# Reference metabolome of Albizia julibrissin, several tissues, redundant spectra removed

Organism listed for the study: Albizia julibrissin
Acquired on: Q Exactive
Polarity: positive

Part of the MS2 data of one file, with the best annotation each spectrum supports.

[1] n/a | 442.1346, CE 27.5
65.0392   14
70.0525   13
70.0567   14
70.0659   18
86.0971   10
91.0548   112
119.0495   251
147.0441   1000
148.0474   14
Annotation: Composition C19H24NO11+; not identified further.
Fragment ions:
- 91.0548: C7H7+
- 119.0495: C8H7O+
- 147.0441: C9H7O2+

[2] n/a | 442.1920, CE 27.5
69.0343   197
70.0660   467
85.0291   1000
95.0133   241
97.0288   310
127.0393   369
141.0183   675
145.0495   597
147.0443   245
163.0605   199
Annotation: Composition C17H32NO12+; not identified further.
Fragment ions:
- 69.0343: C4H5O+
- 85.0291: C4H5O2+
- 95.0133: C5H3O2+
- 97.0288: C5H5O2+
- 127.0393: C6H7O3+
- 141.0183: C6H5O4+
- 145.0495: C6H9O4+
- 147.0443: C9H7O2+
- 163.0605: C6H11O5+

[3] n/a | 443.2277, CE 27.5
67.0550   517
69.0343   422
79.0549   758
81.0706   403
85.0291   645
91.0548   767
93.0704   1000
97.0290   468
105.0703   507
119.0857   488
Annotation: Composition C22H35O9+; not identified further.
Fragment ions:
- 67.0550: C5H7+
- 69.0343: C4H5O+
- 79.0549: C6H7+
- 81.0706: C6H9+
- 85.0291: C4H5O2+
- 91.0548: C7H7+
- 93.0704: C7H9+
- 97.0290: C5H5O2+
- 105.0703: C8H9+
- 119.0857: C9H11+

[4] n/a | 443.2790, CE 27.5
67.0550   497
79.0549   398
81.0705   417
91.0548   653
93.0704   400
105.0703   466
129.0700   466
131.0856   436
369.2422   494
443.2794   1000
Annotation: Composition C27H39O5+; not identified further.
Fragment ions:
- 67.0550: C5H7+
- 79.0549: C6H7+
- 81.0705: C6H9+
- 91.0548: C7H7+
- 93.0704: C7H9+
- 105.0703: C8H9+
- 129.0700: C10H9+
- 131.0856: C10H11+
- 369.2422: C24H33O3+ loss of C3H6O2
- 443.2794: C27H39O5+ (precursor)

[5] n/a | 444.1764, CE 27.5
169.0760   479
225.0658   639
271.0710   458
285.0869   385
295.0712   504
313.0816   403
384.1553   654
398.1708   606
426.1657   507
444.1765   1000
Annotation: Likely formula C22H25N3O7 ([M+H]+, ion C22H26N3O7+).
Fragment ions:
- 169.0760: C11H9N2+
- 225.0658: C13H9N2O2+
- 271.0710: C14H11N2O4+
- 285.0869: C15H13N2O4+
- 295.0712: C16H11N2O4+
- 313.0816: C16H13N2O5+
- 384.1553: C20H22N3O5+ loss of C2H4O2
- 398.1708: C21H24N3O5+ loss of CH2O2
- 426.1657: C22H24N3O6+ loss of H2O
- 444.1765: C22H26N3O7+ (precursor)

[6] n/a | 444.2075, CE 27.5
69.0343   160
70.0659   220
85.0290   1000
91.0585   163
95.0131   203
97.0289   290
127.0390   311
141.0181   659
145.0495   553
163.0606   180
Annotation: Composition C17H34NO12+; not identified further.
Fragment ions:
- 69.0343: C4H5O+
- 85.0290: C4H5O2+
- 95.0131: C5H3O2+
- 97.0289: C5H5O2+
- 127.0390: C6H7O3+
- 141.0181: C6H5O4+
- 145.0495: C6H9O4+
- 163.0606: C6H11O5+

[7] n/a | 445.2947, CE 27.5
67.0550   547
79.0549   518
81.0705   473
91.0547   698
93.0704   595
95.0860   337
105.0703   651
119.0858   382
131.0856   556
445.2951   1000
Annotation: Composition C27H41O5+; not identified further.
Fragment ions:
- 67.0550: C5H7+
- 79.0549: C6H7+
- 81.0705: C6H9+
- 91.0547: C7H7+
- 93.0704: C7H9+
- 95.0860: C7H11+
- 105.0703: C8H9+
- 119.0858: C9H11+
- 131.0856: C10H11+
- 445.2951: C27H41O5+ (precursor)

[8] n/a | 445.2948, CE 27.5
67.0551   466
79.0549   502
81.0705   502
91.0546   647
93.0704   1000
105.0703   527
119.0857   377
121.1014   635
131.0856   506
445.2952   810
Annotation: Composition C27H41O5+; not identified further.
Fragment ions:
- 67.0551: C5H7+
- 79.0549: C6H7+
- 81.0705: C6H9+
- 91.0546: C7H7+
- 93.0704: C7H9+
- 105.0703: C8H9+
- 119.0857: C9H11+
- 121.1014: C9H13+
- 131.0856: C10H11+
- 445.2952: C27H41O5+ (precursor)

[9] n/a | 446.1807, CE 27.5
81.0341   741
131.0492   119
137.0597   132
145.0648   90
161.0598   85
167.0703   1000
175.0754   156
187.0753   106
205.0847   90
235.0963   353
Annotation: Composition C23H28NO8+; not identified further.
Fragment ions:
- 81.0341: C5H5O+
- 131.0492: C9H7O+
- 137.0597: C8H9O2+
- 145.0648: C10H9O+
- 161.0598: C10H9O2+
- 167.0703: C9H11O3+
- 175.0754: C11H11O2+
- 187.0753: C12H11O2+
- 235.0963: C13H15O4+

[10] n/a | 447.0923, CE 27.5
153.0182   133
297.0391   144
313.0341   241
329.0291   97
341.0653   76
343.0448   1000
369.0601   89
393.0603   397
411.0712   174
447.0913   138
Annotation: Composition C21H19O11+; not identified further.
Fragment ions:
- 153.0182: C7H5O4+
- 297.0391: C16H9O6+
- 313.0341: C16H9O7+
- 329.0291: C16H9O8+
- 341.0653: C18H13O7+
- 343.0448: C17H11O8+
- 369.0601: C19H13O8+ loss of C2H6O3
- 393.0603: C21H13O8+ loss of 3 H2O
- 411.0712: C21H15O9+ loss of 2 H2O
- 447.0913: C21H19O11+ (precursor)

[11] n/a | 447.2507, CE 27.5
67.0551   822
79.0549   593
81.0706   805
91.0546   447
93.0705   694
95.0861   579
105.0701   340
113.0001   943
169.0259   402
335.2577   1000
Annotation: Likely formula C22H39O7P ([M+H]+, ion C22H40O7P+).
Fragment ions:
- 67.0551: C5H7+
- 79.0549: C6H7+
- 81.0706: C6H9+
- 91.0546: C7H7+
- 93.0705: C7H9+
- 95.0861: C7H11+
- 105.0701: C8H9+
- 113.0001: CH6O4P+
- 169.0259: C4H10O5P+
- 335.2577: C21H35O3+
Possible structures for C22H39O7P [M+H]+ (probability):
- CCC=CCC=CCC=CCCCCCCCC(=O)OCC(O)COP(=O)(O)OC (in silico) 0.11
- CCC=CCC=CCC=CCCCCCCCC(=O)OC(CO)COP(=O)(O)OC (in silico) 0.04
- other 0.85

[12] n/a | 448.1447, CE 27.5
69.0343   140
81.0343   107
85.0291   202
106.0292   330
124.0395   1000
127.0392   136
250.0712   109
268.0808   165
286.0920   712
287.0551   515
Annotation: Composition C18H26NO12+; not identified further.
Fragment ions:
- 69.0343: C4H5O+
- 81.0343: C5H5O+
- 85.0291: C4H5O2+
- 106.0292: C6H4NO+
- 124.0395: C6H6NO2+
- 127.0392: C6H7O3+
- 250.0712: C12H12NO5+
- 268.0808: C12H14NO6+
- 286.0920: C12H16NO7+
- 287.0551: C15H11O6+

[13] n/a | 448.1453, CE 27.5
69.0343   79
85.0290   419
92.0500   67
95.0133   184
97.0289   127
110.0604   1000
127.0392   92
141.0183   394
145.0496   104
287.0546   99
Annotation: Likely formula C18H25NO12 ([M+H]+, ion C18H26NO12+). Class: Organooxygen compounds.
Fragment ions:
- 69.0343: C4H5O+
- 85.0290: C4H5O2+
- 92.0500: C6H6N+
- 95.0133: C5H3O2+
- 97.0289: C5H5O2+
- 110.0604: C6H8NO+
- 127.0392: C6H7O3+
- 141.0183: C6H5O4+
- 145.0496: C6H9O4+
- 287.0546: C15H11O6+

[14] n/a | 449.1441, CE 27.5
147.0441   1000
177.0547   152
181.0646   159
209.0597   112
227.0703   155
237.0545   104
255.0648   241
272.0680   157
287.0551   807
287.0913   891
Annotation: Likely formula C22H24O10 ([M+H]+, ion C22H25O10+).
Fragment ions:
- 147.0441: C9H7O2+
- 177.0547: C10H9O3+
- 181.0646: C13H9O+
- 209.0597: C14H9O2+
- 227.0703: C14H11O3+
- 237.0545: C15H9O3+
- 255.0648: C15H11O4+
- 272.0680: C15H12O5+•
- 287.0551: C15H11O6+
- 287.0913: C16H15O5+

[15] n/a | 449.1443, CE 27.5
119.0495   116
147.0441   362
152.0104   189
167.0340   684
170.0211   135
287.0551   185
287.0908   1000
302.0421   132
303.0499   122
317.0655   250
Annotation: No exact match. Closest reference: naringenin-7-O-glucoside, O=C1CC(c2ccc(O)cc2)Oc2cc(OC3OC(CO)C(O)C(O)C3O)cc(O)c21 ([M+H]+ 435.1286), shifted by +14.0157 (+CH2). (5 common, 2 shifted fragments) So [M+H]+ of C22H24O10. The scaffold is a hypothesis.
Fragment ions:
- 119.0495: C8H7O+
- 147.0441: C9H7O2+
- 167.0340: C8H7O4+
- 287.0908: C16H15O5+

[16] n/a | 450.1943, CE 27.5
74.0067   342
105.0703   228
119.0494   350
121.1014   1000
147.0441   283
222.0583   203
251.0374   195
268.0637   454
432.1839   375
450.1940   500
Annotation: Composition C23H32NO6S+; not identified further.
Fragment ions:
- 74.0067: C2H4NS+
- 105.0703: C8H9+
- 119.0494: C8H7O+
- 121.1014: C9H13+
- 147.0441: C9H7O2+
- 222.0583: C11H12NO2S+
- 251.0374: C12H11O4S+
- 268.0637: C12H14NO4S+
- 432.1839: C23H30NO5S+ loss of H2O
- 450.1940: C23H32NO6S+ (precursor)

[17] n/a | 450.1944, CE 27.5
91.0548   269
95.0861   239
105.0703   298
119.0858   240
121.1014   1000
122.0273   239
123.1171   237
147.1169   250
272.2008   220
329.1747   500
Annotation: Composition C23H32NO6S+; not identified further.
Fragment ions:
- 91.0548: C7H7+
- 95.0861: C7H11+
- 105.0703: C8H9+
- 119.0858: C9H11+
- 121.1014: C9H13+
- 122.0273: C3H8NO2S+
- 123.1171: C9H15+
- 147.1169: C11H15+
- 272.2008: C18H26NO+
- 329.1747: C20H25O4+

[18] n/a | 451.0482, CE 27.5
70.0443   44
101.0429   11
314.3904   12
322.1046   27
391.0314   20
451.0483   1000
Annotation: Unknown.

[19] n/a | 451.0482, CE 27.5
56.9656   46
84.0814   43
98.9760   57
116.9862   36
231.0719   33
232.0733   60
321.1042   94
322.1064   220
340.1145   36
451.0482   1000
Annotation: Not annotated.

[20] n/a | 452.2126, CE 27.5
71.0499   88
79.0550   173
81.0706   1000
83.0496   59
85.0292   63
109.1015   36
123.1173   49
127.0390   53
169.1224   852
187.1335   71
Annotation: Likely formula C19H30O11 ([M+NH4]+, ion C19H34NO11+).
Fragment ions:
- 71.0499: C4H7O+
- 79.0550: C6H7+
- 81.0706: C6H9+
- 83.0496: C5H7O+
- 85.0292: C4H5O2+
- 123.1173: C9H15+
- 127.0390: C6H7O3+
- 169.1224: C10H17O2+
- 187.1335: C10H19O3+

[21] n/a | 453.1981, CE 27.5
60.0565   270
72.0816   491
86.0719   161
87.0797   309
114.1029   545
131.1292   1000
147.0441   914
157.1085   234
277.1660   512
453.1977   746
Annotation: Likely formula C20H28N4O8 ([M+H]+, ion C20H29N4O8+). Class: Organooxygen compounds.
Fragment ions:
- 72.0816: C4H10N+
- 86.0719: C3H8N3+
- 87.0797: C5H11O+
- 114.1029: C5H12N3+
- 131.1292: C5H15N4+
- 147.0441: C9H7O2+
- 157.1085: C6H13N4O+
- 277.1660: C14H21N4O2+
- 453.1977: C20H29N4O8+ (precursor)
Possible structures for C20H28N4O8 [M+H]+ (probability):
- N=C(N)NCCCCNC(=O)C=Cc1ccc(OC2OC(C(=O)O)C(O)C(O)C2O)cc1 (in silico) 0.13
- N=C(N)NCCCCNC(=O)C=Cc1ccccc1OC1OC(C(=O)O)C(O)C(O)C1O (in silico) 0.09
- other 0.78

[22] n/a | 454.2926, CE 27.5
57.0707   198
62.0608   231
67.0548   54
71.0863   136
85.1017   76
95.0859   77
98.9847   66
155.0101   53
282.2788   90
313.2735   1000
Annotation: Lipid: LPE 16:0 (C21H44NO7P, [M+H]+). The spectrum gives chain length, not branching or attachment site.
Fragment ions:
- 57.0707: C4H9+
- 62.0608: C2H8NO+
- 67.0548: C5H7+
- 71.0863: C5H11+
- 85.1017: C6H13+
- 95.0859: C7H11+
- 98.9847: H4O4P+
- 155.0101: C3H8O5P+
- 282.2788: C18H36NO+
- 313.2735: C19H37O3+

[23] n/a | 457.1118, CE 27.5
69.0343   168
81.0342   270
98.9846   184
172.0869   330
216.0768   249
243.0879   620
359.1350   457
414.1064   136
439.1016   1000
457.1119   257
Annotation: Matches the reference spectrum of flavin mononucleotide. Formula C17H21N4O9P, ion [M+H]+, structure Cc1cc2nc3c(=O)[nH]c(=O)nc-3n(CC(O)C(O)C(O)COP(=O)(O)O)c2cc1C. Compound class: Flavin nucleotides.
Fragment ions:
- 69.0343: C4H5O+
- 81.0342: C5H5O+
- 172.0869: C10H10N3+
- 216.0768: C11H10N3O2+
- 243.0879: C12H11N4O2+ from *n1c2nc(=O)[nH]c(=O)c-2nc2cc(C)c(C)cc21
- 359.1350: C17H19N4O5+ loss of H3PO4
- 414.1064: C16H21N3O8P+ loss of HNCO
- 439.1016: C17H20N4O8P+ loss of H2O
- 457.1119: C17H22N4O9P+ (precursor)

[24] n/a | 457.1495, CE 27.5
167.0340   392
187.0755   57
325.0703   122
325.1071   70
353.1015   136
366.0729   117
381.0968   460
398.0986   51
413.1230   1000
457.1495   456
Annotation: Formula C24H24O9 ([M+H]+), rings plus double bonds: 13. No structure assigned.
Fragment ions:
- 167.0340: C8H7O4+
- 187.0755: C12H11O2+
- 325.0703: C18H13O6+
- 325.1071: C19H17O5+
- 353.1015: C20H17O6+
- 366.0729: C20H14O7+•
- 381.0968: C21H17O7+ loss of C3H8O2
- 413.1230: C22H21O8+ loss of C2H4O
- 457.1495: C24H25O9+ (precursor)

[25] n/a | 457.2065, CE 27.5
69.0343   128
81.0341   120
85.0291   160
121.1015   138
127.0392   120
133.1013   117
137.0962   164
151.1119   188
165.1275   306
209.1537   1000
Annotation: Likely formula C22H32O10 ([M+H]+, ion C22H33O10+).
Fragment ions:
- 69.0343: C4H5O+
- 81.0341: C5H5O+
- 85.0291: C4H5O2+
- 121.1015: C9H13+
- 127.0392: C6H7O3+
- 133.1013: C10H13+
- 137.0962: C9H13O+
- 151.1119: C10H15O+
- 165.1275: C11H17O+
- 209.1537: C13H21O2+
Possible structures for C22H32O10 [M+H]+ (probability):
- CC1=CC(=O)CC(C)(C)C1C=CC(C)OC1OC(COC(=O)CC(=O)O)C(O)C(O)C1O (in silico) 0.15
- other 0.85

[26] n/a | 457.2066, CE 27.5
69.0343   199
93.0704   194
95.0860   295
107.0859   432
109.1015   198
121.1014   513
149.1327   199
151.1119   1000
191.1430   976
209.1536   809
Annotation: Likely formula C22H32O10 ([M+H]+, ion C22H33O10+).
Fragment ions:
- 69.0343: C4H5O+
- 93.0704: C7H9+
- 95.0860: C7H11+
- 107.0859: C8H11+
- 109.1015: C8H13+
- 121.1014: C9H13+
- 149.1327: C11H17+
- 151.1119: C10H15O+
- 191.1430: C13H19O+
- 209.1536: C13H21O2+
Possible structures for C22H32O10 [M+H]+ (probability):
- CC1=CC(=O)CC(C)(C)C1C=CC(C)OC1OC(COC(=O)CC(=O)O)C(O)C(O)C1O (in silico) 0.14
- other 0.86

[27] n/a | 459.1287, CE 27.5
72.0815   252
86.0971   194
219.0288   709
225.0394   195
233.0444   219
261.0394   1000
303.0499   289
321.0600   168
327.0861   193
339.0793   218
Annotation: C23H23O10+ fits the precursor and fragments; [M+H]+ of C23H22O10. Structure not assigned.
Fragment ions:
- 219.0288: C11H7O5+
- 225.0394: C10H9O6+
- 233.0444: C12H9O5+
- 261.0394: C13H9O6+
- 303.0499: C15H11O7+
- 321.0600: C15H13O8+
- 327.0861: C18H15O6+

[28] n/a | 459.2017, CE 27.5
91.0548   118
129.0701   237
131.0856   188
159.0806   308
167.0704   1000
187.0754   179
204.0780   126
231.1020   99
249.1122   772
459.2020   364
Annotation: Best ion formula, uncertain: C25H31O8+.
Fragment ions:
- 91.0548: C7H7+
- 129.0701: C10H9+
- 131.0856: C10H11+
- 159.0806: C11H11O+
- 167.0704: C9H11O3+
- 187.0754: C12H11O2+
- 204.0780: C12H12O3+•
- 231.1020: C14H15O3+
- 249.1122: C14H17O4+
- 459.2020: C25H31O8+ (precursor)

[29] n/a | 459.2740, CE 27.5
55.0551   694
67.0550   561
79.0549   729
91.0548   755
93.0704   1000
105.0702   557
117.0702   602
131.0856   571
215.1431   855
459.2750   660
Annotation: Best ion formula, uncertain: C27H39O6+.
Fragment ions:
- 55.0551: C4H7+
- 67.0550: C5H7+
- 79.0549: C6H7+
- 91.0548: C7H7+
- 93.0704: C7H9+
- 105.0702: C8H9+
- 117.0702: C9H9+
- 131.0856: C10H11+
- 215.1431: C15H19O+
- 459.2750: C27H39O6+ (precursor)

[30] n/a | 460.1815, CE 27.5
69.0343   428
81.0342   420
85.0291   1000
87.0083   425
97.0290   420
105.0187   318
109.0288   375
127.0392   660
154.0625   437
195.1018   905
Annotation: Likely formula C20H26O11 ([M+NH4]+, ion C20H30NO11+).
Fragment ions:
- 69.0343: C4H5O+
- 81.0342: C5H5O+
- 85.0291: C4H5O2+
- 87.0083: C3H3O3+
- 97.0290: C5H5O2+
- 105.0187: C3H5O4+
- 109.0288: C6H5O2+
- 127.0392: C6H7O3+
- 154.0625: C8H10O3+•
- 195.1018: C11H15O3+
Possible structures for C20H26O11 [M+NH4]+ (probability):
- C=CCc1cc(OC)c(OC2OC(COC(=O)CC(=O)O)C(O)C(O)C2O)c(OC)c1 (in silico) 0.11
- other 0.89

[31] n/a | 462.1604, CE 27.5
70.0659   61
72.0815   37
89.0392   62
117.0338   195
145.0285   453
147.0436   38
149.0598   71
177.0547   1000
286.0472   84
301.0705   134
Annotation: Likely formula C19H24O12 ([M+NH4]+, ion C19H28NO12+).
Fragment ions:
- 89.0392: C7H5+
- 117.0338: C8H5O+
- 145.0285: C9H5O2+
- 149.0598: C9H9O2+
- 177.0547: C10H9O3+
- 301.0705: C16H13O6+

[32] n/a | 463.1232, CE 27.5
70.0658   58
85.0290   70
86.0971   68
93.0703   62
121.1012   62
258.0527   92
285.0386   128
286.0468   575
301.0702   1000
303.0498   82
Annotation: Composition C22H23O11+; not identified further.
Fragment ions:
- 85.0290: C4H5O2+
- 93.0703: C7H9+
- 121.1012: C9H13+
- 285.0386: C15H9O6+
- 286.0468: C15H10O6+•
- 301.0702: C16H13O6+
- 303.0498: C15H11O7+

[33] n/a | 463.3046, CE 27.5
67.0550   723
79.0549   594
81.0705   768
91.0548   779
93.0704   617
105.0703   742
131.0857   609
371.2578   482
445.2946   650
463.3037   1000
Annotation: Composition C27H43O6+; not identified further.
Fragment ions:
- 67.0550: C5H7+
- 79.0549: C6H7+
- 81.0705: C6H9+
- 91.0548: C7H7+
- 93.0704: C7H9+
- 105.0703: C8H9+
- 131.0857: C10H11+
- 371.2578: C24H35O3+ loss of C3H8O3
- 445.2946: C27H41O5+ loss of H2O
- 463.3037: C27H43O6+ (precursor)

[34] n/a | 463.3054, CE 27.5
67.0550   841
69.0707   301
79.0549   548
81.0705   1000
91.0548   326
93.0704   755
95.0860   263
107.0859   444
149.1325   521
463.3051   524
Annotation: Composition C27H43O6+; not identified further.
Fragment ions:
- 67.0550: C5H7+
- 69.0707: C5H9+
- 79.0549: C6H7+
- 81.0705: C6H9+
- 91.0548: C7H7+
- 93.0704: C7H9+
- 95.0860: C7H11+
- 107.0859: C8H11+
- 149.1325: C11H17+
- 463.3051: C27H43O6+ (precursor)

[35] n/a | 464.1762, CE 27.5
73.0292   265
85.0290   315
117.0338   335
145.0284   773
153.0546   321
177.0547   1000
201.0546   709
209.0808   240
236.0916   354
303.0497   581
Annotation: Composition C19H30NO12+; not identified further.
Fragment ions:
- 73.0292: C3H5O2+
- 85.0290: C4H5O2+
- 117.0338: C8H5O+
- 145.0284: C9H5O2+
- 153.0546: C8H9O3+
- 177.0547: C10H9O3+
- 201.0546: C12H9O3+
- 209.0808: C11H13O4+
- 236.0916: C12H14NO4+

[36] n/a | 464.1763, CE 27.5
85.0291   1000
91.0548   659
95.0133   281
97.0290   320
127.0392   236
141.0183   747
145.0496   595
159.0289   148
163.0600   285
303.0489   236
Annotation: Likely formula C19H26O12 ([M+NH4]+, ion C19H30NO12+). Class: Organooxygen compounds.
Fragment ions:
- 85.0291: C4H5O2+
- 91.0548: C7H7+
- 95.0133: C5H3O2+
- 97.0290: C5H5O2+
- 127.0392: C6H7O3+
- 141.0183: C6H5O4+
- 145.0496: C6H9O4+
- 159.0289: C6H7O5+
- 163.0600: C6H11O5+

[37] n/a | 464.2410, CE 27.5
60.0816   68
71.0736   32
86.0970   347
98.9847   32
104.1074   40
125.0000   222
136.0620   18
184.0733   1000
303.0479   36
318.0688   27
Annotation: Not annotated.

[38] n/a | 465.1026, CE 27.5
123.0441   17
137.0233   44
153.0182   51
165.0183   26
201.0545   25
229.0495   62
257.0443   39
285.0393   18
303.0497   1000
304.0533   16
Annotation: Composition C21H21O12+; not identified further. Class: Flavonoids.
Fragment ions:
- 137.0233: C7H5O3+
- 153.0182: C7H5O4+
- 229.0495: C13H9O4+
- 303.0497: C15H11O7+
